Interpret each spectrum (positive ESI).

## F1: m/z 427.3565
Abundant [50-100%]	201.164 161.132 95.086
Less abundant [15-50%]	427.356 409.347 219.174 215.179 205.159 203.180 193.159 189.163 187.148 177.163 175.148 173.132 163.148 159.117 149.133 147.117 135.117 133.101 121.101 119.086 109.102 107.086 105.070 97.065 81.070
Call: Peaks explained: 201.164 C15H21+, 161.132 C12H17+, 121.101 C9H13+, 95.086 C7H11+. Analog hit: a known compound | CC(=CCCC(C)C1CCC2(C)C3=CCC4C(C)(C)C(=O)CCC4(C)C3CCC12C)C(=O)O | [M+H]+ | delta -27.9949 | -CO. Formula C29H46O2, [M+H]+. The link is tentative. Elutes at 6.4 min.

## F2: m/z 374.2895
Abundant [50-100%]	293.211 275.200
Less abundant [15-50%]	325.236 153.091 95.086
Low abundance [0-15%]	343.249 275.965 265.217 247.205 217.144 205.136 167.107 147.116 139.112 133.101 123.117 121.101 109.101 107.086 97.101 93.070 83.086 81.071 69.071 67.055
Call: Peaks explained: 293.211 C18H29O3+, 153.091 C9H13O2+, 95.086 C7H11+, 81.071 C6H9+. C20H40NO5+; most likely C20H36O5 as [M+NH4]+. No structure assigned. Estimated probability 0.96. Elutes at 7.0 min.

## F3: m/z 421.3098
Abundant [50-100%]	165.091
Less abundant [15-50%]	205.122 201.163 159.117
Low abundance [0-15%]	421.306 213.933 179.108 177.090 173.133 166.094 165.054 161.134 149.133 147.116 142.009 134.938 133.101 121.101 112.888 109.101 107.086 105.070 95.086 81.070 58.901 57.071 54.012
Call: Assigned ions: 205.122 C13H17O2+, 165.091 C10H13O2+, 159.117 C12H15+, 95.086 C7H11+. Ion formula C29H41O2+; adduct and structure open. Estimated probability 0.92. Elutes at 7.3 min.
Structure candidates, most likely first: CC(C)=CCCC(C)=CC=CC(C)=CC=CC1(C)CCc2c(C)c(O)c(C)c(C)c2O1 as [M+H]+: 19% | COc1cc(C)c(OC)c(CC=C(C)CC(O)C=C(C)CCC=C(C)C(O)CC=C(C)C)c1 as [M+H-2H2O]+ (in silico): 8% | other: 73%

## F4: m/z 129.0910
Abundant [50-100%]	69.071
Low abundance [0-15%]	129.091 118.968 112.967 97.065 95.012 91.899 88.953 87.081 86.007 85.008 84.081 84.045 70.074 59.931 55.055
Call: Fragment formulas: 97.065 C6H9O+, 87.081 C5H11O+, 69.071 C5H9+, 55.055 C4H7+. Ion formula C7H13O2+; adduct and structure open. Estimated probability 1.00. Elutes at 7.6 min.
Structure candidates for C7H12O2 [M+H]+, most likely first: Methyl (Z)-3-hexenoate, CCC=CCC(=O)OC: 22% | other: 78%

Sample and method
Organism or sample type: Rattus norvegicus
Acquired on: Q Exactive
Material: feces
Treatment: prebiotic diet (GOS and polydextrose)
Extract: methanol-water methanol-water (1:1)
Latitude and longitude as deposited: 42.06 N, 87.67 W
Time: time point 1
Method: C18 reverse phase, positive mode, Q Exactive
Strain: Sprague Dawley
Study: ONR Primary - Stool and Plasma
Accession: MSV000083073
